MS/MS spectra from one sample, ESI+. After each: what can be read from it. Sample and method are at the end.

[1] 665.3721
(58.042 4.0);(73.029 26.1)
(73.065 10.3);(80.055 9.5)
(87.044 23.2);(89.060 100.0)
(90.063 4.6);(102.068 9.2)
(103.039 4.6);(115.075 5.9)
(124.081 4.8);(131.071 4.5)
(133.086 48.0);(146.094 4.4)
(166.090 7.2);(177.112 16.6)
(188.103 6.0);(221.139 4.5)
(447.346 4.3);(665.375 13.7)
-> Likely formula C30H58O14 ([M+Na]+, ion C30H58NaO14+). This ion alone may not settle the call. Elutes at 265 s.
Peaks: m/z 665.375 precursor; m/z 221.139 C10H21O5+; m/z 131.071 C6H11O3+; m/z 115.075 C6H11O2+; m/z 103.039 C4H7O3+; m/z 89.060 C4H9O2+; m/z 87.044 C4H7O2+; m/z 73.065 C4H9O+; m/z 73.029 C3H5O2+

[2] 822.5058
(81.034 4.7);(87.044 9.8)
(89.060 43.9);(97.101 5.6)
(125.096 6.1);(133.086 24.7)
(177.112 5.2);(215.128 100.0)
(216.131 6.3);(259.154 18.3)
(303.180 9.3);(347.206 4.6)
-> Likely formula C37H72O18 ([M+NH4]+, ion C37H76NO18+). Elutes at 258 s.
Peaks: m/z 347.206 C17H31O7+; m/z 303.180 C15H27O6+; m/z 259.154 C13H23O5+; m/z 215.128 C11H19O4+; m/z 125.096 C8H13O+; m/z 97.101 C7H13+; m/z 89.060 C4H9O2+; m/z 87.044 C4H7O2+; m/z 81.034 C5H5O+
Chance of each structure for C37H72O18 [M+NH4]+: O=C(O)CCCCCCCC(=O)OCCOCCOCCOCCOCCOCCOCCOCCOCCOCCOCCOCCOCCOCCO (in silico), p=17%; other, p=83%

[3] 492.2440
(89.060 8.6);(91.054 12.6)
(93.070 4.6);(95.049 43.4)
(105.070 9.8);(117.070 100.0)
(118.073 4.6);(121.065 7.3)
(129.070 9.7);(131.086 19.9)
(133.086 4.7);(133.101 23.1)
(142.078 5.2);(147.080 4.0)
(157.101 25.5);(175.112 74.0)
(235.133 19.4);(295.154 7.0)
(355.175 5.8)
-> Likely formula C22H34O11 ([M+NH4]+, ion C22H38NO11+). Elutes at 265 s.
Peaks: m/z 355.175 C18H27O7+; m/z 295.154 C16H23O5+; m/z 235.133 C14H19O3+; m/z 175.112 C12H15O+; m/z 157.101 C12H13+; m/z 147.080 C10H11O+; m/z 131.086 C10H11+; m/z 129.070 C10H9+; m/z 121.065 C8H9O+; m/z 117.070 C9H9+; m/z 105.070 C8H9+; m/z 95.049 C6H7O+; m/z 93.070 C7H9+; m/z 91.054 C7H7+; m/z 89.060 C4H9O2+

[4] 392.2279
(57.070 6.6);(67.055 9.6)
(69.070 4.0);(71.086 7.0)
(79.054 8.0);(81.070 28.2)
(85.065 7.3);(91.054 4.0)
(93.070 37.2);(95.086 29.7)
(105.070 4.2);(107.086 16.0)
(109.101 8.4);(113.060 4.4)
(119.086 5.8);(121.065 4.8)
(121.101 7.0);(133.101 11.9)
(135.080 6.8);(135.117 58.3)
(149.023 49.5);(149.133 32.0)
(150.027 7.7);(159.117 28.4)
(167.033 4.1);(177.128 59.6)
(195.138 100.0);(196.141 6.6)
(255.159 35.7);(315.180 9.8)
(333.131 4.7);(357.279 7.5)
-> Likely formula C18H30O8 ([M+NH4]+, ion C18H34NO8+). Likely class: Carboxylic acids and derivatives. Elutes at 280 s.
Peaks: m/z 315.180 C16H27O6+ (loss of C2H7NO2); m/z 255.159 C14H23O4+; m/z 195.138 C12H19O2+; m/z 177.128 C12H17O+; m/z 167.033 C8H7O4+; m/z 159.117 C12H15+; m/z 149.133 C11H17+; m/z 149.023 C8H5O3+; m/z 135.117 C10H15+; m/z 135.080 C9H11O+; m/z 121.101 C9H13+; m/z 121.065 C8H9O+; m/z 119.086 C9H11+; m/z 113.060 C6H9O2+; m/z 109.101 C8H13+; m/z 107.086 C8H11+; m/z 105.070 C8H9+; m/z 95.086 C7H11+; m/z 93.070 C7H9+; m/z 91.054 C7H7+; m/z 85.065 C5H9O+; m/z 81.070 C6H9+; m/z 79.054 C6H7+; m/z 71.086 C5H11+; m/z 69.070 C5H9+; m/z 67.055 C5H7+; m/z 57.070 C4H9+

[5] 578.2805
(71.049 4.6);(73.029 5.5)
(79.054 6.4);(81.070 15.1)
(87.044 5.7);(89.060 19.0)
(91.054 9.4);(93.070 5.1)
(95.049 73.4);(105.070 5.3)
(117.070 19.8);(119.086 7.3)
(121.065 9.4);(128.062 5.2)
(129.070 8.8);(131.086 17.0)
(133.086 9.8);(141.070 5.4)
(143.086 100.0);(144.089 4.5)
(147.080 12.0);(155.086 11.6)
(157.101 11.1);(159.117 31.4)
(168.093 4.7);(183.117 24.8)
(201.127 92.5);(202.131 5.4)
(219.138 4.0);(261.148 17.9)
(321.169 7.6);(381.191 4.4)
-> Likely formula C26H40O13 ([M+NH4]+, ion C26H44NO13+). Elutes at 283 s.
Peaks: m/z 381.191 C20H29O7+; m/z 321.169 C18H25O5+; m/z 261.148 C16H21O3+; m/z 219.138 C14H19O2+; m/z 201.127 C14H17O+; m/z 183.117 C14H15+; m/z 159.117 C12H15+; m/z 157.101 C12H13+; m/z 155.086 C12H11+; m/z 147.080 C10H11O+; m/z 143.086 C11H11+; m/z 141.070 C11H9+; m/z 131.086 C10H11+; m/z 129.070 C10H9+; m/z 121.065 C8H9O+; m/z 119.086 C9H11+; m/z 117.070 C9H9+; m/z 105.070 C8H9+; m/z 95.049 C6H7O+; m/z 93.070 C7H9+; m/z 91.054 C7H7+; m/z 89.060 C4H9O2+; m/z 87.044 C4H7O2+; m/z 81.070 C6H9+; m/z 79.054 C6H7+; m/z 73.029 C3H5O2+; m/z 71.049 C4H7O+

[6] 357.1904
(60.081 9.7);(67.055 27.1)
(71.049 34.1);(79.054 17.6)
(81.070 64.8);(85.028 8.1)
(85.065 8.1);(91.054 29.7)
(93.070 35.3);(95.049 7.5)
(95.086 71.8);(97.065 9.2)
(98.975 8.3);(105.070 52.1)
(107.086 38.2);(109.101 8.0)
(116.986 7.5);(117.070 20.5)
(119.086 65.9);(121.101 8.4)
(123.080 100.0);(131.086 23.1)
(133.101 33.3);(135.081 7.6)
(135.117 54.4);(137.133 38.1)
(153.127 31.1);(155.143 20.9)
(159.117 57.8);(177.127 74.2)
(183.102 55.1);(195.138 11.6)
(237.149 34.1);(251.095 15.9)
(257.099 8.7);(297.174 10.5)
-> Likely formula C18H28O7 ([M+H]+, ion C18H29O7+). Elutes at 272 s.
Peaks: m/z 237.149 C14H21O3+; m/z 195.138 C12H19O2+; m/z 183.102 C10H15O3+; m/z 177.127 C12H17O+; m/z 159.117 C12H15+; m/z 155.143 C10H19O+; m/z 153.127 C10H17O+; m/z 137.133 C10H17+; m/z 135.117 C10H15+; m/z 135.081 C9H11O+; m/z 131.086 C10H11+; m/z 123.080 C8H11O+; m/z 121.101 C9H13+; m/z 119.086 C9H11+; m/z 117.070 C9H9+; m/z 109.101 C8H13+; m/z 107.086 C8H11+; m/z 105.070 C8H9+; m/z 97.065 C6H9O+; m/z 95.086 C7H11+; m/z 95.049 C6H7O+; m/z 93.070 C7H9+; m/z 91.054 C7H7+; m/z 85.065 C5H9O+; m/z 85.028 C4H5O2+; m/z 81.070 C6H9+; m/z 79.054 C6H7+; m/z 71.049 C4H7O+; m/z 67.055 C5H7+

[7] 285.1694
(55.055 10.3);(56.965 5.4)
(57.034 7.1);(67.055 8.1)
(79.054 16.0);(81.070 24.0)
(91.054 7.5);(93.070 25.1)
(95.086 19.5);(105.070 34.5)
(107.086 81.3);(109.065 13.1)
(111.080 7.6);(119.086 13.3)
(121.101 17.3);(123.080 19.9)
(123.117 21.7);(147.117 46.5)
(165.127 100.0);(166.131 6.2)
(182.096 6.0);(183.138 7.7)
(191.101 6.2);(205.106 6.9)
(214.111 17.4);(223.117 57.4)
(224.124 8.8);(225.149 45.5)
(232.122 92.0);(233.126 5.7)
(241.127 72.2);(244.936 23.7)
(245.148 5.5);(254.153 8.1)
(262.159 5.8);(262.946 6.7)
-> Likely formula C15H24O5 ([M+H]+, ion C15H25O5+). Elutes at 276 s.
Peaks: m/z 225.149 C13H21O3+ (loss of C2H4O2); m/z 183.138 C11H19O2+; m/z 165.127 C11H17O+; m/z 147.117 C11H15+; m/z 123.117 C9H15+; m/z 123.080 C8H11O+; m/z 121.101 C9H13+; m/z 119.086 C9H11+; m/z 111.080 C7H11O+; m/z 109.065 C7H9O+; m/z 107.086 C8H11+; m/z 105.070 C8H9+; m/z 95.086 C7H11+; m/z 93.070 C7H9+; m/z 91.054 C7H7+; m/z 81.070 C6H9+; m/z 79.054 C6H7+; m/z 67.055 C5H7+; m/z 57.034 C3H5O+; m/z 55.055 C4H7+

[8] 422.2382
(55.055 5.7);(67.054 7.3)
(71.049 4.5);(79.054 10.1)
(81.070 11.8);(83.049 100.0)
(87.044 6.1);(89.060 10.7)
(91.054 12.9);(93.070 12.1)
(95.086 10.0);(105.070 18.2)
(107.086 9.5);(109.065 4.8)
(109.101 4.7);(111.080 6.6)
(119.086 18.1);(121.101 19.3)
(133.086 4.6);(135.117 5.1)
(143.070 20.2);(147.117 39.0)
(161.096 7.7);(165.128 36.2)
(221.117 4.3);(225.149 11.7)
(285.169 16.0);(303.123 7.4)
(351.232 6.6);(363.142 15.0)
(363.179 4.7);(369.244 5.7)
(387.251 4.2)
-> Likely formula C19H32O9 ([M+NH4]+, ion C19H36NO9+). Elutes at 262 s.
Peaks: m/z 285.169 C15H25O5+; m/z 225.149 C13H21O3+; m/z 221.117 C13H17O3+; m/z 165.128 C11H17O+; m/z 161.096 C11H13O+; m/z 147.117 C11H15+; m/z 143.070 C7H11O3+; m/z 135.117 C10H15+; m/z 121.101 C9H13+; m/z 119.086 C9H11+; m/z 111.080 C7H11O+; m/z 109.101 C8H13+; m/z 109.065 C7H9O+; m/z 107.086 C8H11+; m/z 105.070 C8H9+; m/z 95.086 C7H11+; m/z 93.070 C7H9+; m/z 91.054 C7H7+; m/z 89.060 C4H9O2+; m/z 87.044 C4H7O2+; m/z 83.049 C5H7O+; m/z 81.070 C6H9+; m/z 79.054 C6H7+; m/z 71.049 C4H7O+; m/z 67.054 C5H7+; m/z 55.055 C4H7+

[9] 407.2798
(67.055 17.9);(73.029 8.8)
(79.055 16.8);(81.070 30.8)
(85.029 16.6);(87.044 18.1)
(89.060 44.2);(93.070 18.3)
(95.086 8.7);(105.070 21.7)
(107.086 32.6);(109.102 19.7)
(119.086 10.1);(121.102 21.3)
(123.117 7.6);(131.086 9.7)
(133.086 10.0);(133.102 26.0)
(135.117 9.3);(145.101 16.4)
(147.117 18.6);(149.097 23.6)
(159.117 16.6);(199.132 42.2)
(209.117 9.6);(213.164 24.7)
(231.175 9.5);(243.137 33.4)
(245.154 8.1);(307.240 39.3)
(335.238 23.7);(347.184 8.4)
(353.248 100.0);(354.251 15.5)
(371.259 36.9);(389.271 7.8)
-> Composition C24H39O5+; not identified further. Likely class: Steroids and steroid derivatives. Elutes at 279 s.
Peaks: m/z 371.259 C24H35O3+ (loss of 2 H2O); m/z 353.248 C24H33O2+ (loss of 3 H2O); m/z 335.238 C24H31O+ (loss of H8O4); m/z 245.154 C16H21O2+; m/z 231.175 C16H23O+; m/z 213.164 C16H21+; m/z 209.117 C12H17O3+; m/z 199.132 C11H19O3+; m/z 159.117 C12H15+; m/z 149.097 C10H13O+; m/z 147.117 C11H15+; m/z 145.101 C11H13+; m/z 135.117 C10H15+; m/z 131.086 C10H11+; m/z 123.117 C9H15+; m/z 121.102 C9H13+; m/z 119.086 C9H11+; m/z 109.102 C8H13+; m/z 107.086 C8H11+; m/z 105.070 C8H9+; m/z 95.086 C7H11+; m/z 93.070 C7H9+; m/z 87.044 C4H7O2+; m/z 85.029 C4H5O2+; m/z 81.070 C6H9+; m/z 79.055 C6H7+; m/z 73.029 C3H5O2+; m/z 67.055 C5H7+

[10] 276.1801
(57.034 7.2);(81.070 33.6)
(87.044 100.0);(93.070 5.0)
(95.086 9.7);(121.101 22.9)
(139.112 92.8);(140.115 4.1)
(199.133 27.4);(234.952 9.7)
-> Likely formula C13H22O5 ([M+NH4]+, ion C13H26NO5+). Elutes at 250 s.
Peaks: m/z 199.133 C11H19O3+ (loss of C2H7NO2); m/z 139.112 C9H15O+; m/z 121.101 C9H13+; m/z 95.086 C7H11+; m/z 93.070 C7H9+; m/z 87.044 C4H7O2+; m/z 81.070 C6H9+; m/z 57.034 C3H5O+

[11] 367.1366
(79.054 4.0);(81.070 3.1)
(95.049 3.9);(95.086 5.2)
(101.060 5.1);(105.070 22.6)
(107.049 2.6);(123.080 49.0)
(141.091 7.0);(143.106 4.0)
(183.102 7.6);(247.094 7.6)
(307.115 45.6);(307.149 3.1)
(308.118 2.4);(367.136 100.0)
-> Likely formula C16H24O8 ([M+Na]+, ion C16H24NaO8+). Likely class: Carboxylic acids and derivatives. Elutes at 258 s.
Peaks: m/z 367.136 precursor; m/z 307.115 C14H20NaO6+ (loss of C2H4O2); m/z 247.094 C12H16NaO4+; m/z 183.102 C10H15O3+; m/z 143.106 C8H15O2+; m/z 141.091 C8H13O2+; m/z 123.080 C8H11O+; m/z 107.049 C7H7O+; m/z 105.070 C8H9+; m/z 101.060 C5H9O2+; m/z 95.086 C7H11+; m/z 95.049 C6H7O+; m/z 81.070 C6H9+; m/z 79.054 C6H7+
Chance of each structure for C16H24O8 [M+Na]+: CC(=O)OC1C(C)C(C)C(OC(C)=O)C(OC(C)=O)C1OC(C)=O, p=25%; [(2R,3S)-2,3,5-triacetyloxyoct-7-enyl] acetate, C=CCC(CC(OC(C)=O)C(COC(C)=O)OC(C)=O)OC(C)=O, p=6%; (2,3,4-triacetyloxy-5-methylcyclohexyl)methyl acetate, CC(=O)OCC1CC(C)C(OC(C)=O)C(OC(C)=O)C1OC(C)=O, p=5%; [(1R,2S,5R,6S)-2,5,6-triacetyloxycyclooctyl] acetate, CC(=O)OC1CCC(OC(C)=O)C(OC(C)=O)CCC1OC(C)=O, p=4%; other, p=60%

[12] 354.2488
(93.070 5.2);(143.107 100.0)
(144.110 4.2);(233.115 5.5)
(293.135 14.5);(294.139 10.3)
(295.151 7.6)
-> Likely formula C16H32O7 ([M+NH4]+, ion C16H36NO7+). Elutes at 257 s.
Peaks: m/z 143.107 C8H15O2+; m/z 93.070 C7H9+
Chance of each structure for C16H32O7 [M+NH4]+: CCCCCC(=O)OCCOCCOCCOCCOCCO, p=10%; other, p=90%

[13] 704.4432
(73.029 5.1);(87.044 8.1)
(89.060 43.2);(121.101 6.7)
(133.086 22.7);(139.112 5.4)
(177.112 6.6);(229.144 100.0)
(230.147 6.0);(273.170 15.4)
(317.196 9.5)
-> Likely formula C32H62O15 ([M+NH4]+, ion C32H66NO15+). Elutes at 266 s.
Peaks: m/z 317.196 C16H29O6+; m/z 273.170 C14H25O5+; m/z 229.144 C12H21O4+; m/z 139.112 C9H15O+; m/z 121.101 C9H13+; m/z 89.060 C4H9O2+; m/z 87.044 C4H7O2+; m/z 73.029 C3H5O2+
Chance of each structure for C32H62O15 [M+NH4]+: O=C(O)CCCCCCCCC(=O)OCCOCCOCCOCCOCCOCCOCCOCCOCCOCCOCCO (in silico), p=12%; O=C(CCCCCCCCC(=O)OCCOCCOCCOCCOCCOCCO)OCCOCCOCCOCCOCCO (in silico), p=4%; other, p=84%

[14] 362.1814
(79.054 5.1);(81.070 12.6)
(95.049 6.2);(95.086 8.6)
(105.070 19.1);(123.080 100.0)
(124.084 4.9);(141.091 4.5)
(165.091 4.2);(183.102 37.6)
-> Likely formula C16H24O8 ([M+NH4]+, ion C16H28NO8+). Likely class: Carboxylic acids and derivatives. Elutes at 259 s.
Peaks: m/z 183.102 C10H15O3+; m/z 165.091 C10H13O2+; m/z 141.091 C8H13O2+; m/z 123.080 C8H11O+; m/z 105.070 C8H9+; m/z 95.086 C7H11+; m/z 95.049 C6H7O+; m/z 81.070 C6H9+; m/z 79.054 C6H7+

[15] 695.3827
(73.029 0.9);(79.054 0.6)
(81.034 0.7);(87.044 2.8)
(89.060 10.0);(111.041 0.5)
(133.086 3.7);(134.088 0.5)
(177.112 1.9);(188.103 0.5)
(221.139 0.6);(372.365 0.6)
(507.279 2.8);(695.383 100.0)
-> Likely formula C31H60O15 ([M+Na]+, ion C31H60NaO15+). This ion alone may not settle the call. Elutes at 250 s.
Peaks: m/z 695.383 precursor; m/z 221.139 C10H21O5+; m/z 111.041 C4H8NaO2+; m/z 89.060 C4H9O2+; m/z 87.044 C4H7O2+; m/z 81.034 C5H5O+; m/z 79.054 C6H7+; m/z 73.029 C3H5O2+

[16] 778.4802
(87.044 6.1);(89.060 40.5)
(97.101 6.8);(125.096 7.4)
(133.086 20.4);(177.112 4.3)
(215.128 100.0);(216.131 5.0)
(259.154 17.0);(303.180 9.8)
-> Likely formula C35H68O17 ([M+NH4]+, ion C35H72NO17+). Elutes at 255 s.
Peaks: m/z 303.180 C15H27O6+; m/z 259.154 C13H23O5+; m/z 215.128 C11H19O4+; m/z 125.096 C8H13O+; m/z 97.101 C7H13+; m/z 89.060 C4H9O2+; m/z 87.044 C4H7O2+
Chance of each structure for C35H68O17 [M+NH4]+: O=C(O)CCCCCCCC(=O)OCCOCCOCCOCCOCCOCCOCCOCCOCCOCCOCCOCCOCCO (in silico), p=22%; other, p=78%

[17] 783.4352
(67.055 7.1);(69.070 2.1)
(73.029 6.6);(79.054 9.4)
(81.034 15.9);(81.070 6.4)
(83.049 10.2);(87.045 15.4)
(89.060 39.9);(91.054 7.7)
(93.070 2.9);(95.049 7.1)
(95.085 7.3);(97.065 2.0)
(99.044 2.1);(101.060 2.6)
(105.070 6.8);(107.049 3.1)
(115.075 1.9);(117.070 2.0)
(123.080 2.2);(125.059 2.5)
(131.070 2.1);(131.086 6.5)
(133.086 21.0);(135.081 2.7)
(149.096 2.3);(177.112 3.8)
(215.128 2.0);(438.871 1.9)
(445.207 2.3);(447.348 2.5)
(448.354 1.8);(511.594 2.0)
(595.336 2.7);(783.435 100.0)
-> Likely formula C35H68O17 ([M+Na]+, ion C35H68NaO17+). This ion alone may not settle the call. Elutes at 255 s.
Peaks: m/z 783.435 precursor; m/z 215.128 C11H19O4+; m/z 149.096 C10H13O+; m/z 135.081 C9H11O+; m/z 131.086 C10H11+; m/z 131.070 C6H11O3+; m/z 125.059 C7H9O2+; m/z 123.080 C8H11O+; m/z 117.070 C9H9+; m/z 115.075 C6H11O2+; m/z 107.049 C7H7O+; m/z 105.070 C8H9+; m/z 101.060 C5H9O2+; m/z 99.044 C5H7O2+; m/z 97.065 C6H9O+; m/z 95.085 C7H11+; m/z 95.049 C6H7O+; m/z 93.070 C7H9+; m/z 91.054 C7H7+; m/z 89.060 C4H9O2+; m/z 87.045 C4H7O2+; m/z 83.049 C5H7O+; m/z 81.070 C6H9+; m/z 81.034 C5H5O+; m/z 79.054 C6H7+; m/z 73.029 C3H5O2+; m/z 69.070 C5H9+; m/z 67.055 C5H7+

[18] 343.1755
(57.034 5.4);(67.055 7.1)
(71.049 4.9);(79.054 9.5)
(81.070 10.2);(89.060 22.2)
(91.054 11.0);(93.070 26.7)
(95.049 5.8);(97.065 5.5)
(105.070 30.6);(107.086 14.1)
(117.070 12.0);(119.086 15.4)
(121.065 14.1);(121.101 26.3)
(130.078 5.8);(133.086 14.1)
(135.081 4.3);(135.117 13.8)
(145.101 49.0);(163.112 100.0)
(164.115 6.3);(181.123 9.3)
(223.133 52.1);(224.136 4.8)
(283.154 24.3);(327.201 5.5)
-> Likely formula C17H26O7 ([M+H]+, ion C17H27O7+). Elutes at 258 s.
Peaks: m/z 283.154 C15H23O5+ (loss of C2H4O2); m/z 223.133 C13H19O3+; m/z 181.123 C11H17O2+; m/z 163.112 C11H15O+; m/z 145.101 C11H13+; m/z 135.117 C10H15+; m/z 135.081 C9H11O+; m/z 121.101 C9H13+; m/z 121.065 C8H9O+; m/z 119.086 C9H11+; m/z 117.070 C9H9+; m/z 107.086 C8H11+; m/z 105.070 C8H9+; m/z 97.065 C6H9O+; m/z 95.049 C6H7O+; m/z 93.070 C7H9+; m/z 91.054 C7H7+; m/z 89.060 C4H9O2+; m/z 81.070 C6H9+; m/z 79.054 C6H7+; m/z 71.049 C4H7O+; m/z 67.055 C5H7+; m/z 57.034 C3H5O+

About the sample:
Source: Homo sapiens
Instrument: Q Exactive
Study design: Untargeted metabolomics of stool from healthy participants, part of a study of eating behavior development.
Method: C18 RP-UHPLC, Q Exactive, positive mode
Material: stool
Extract: ethanol-water (9:1)
Clinical group: healthy
Study: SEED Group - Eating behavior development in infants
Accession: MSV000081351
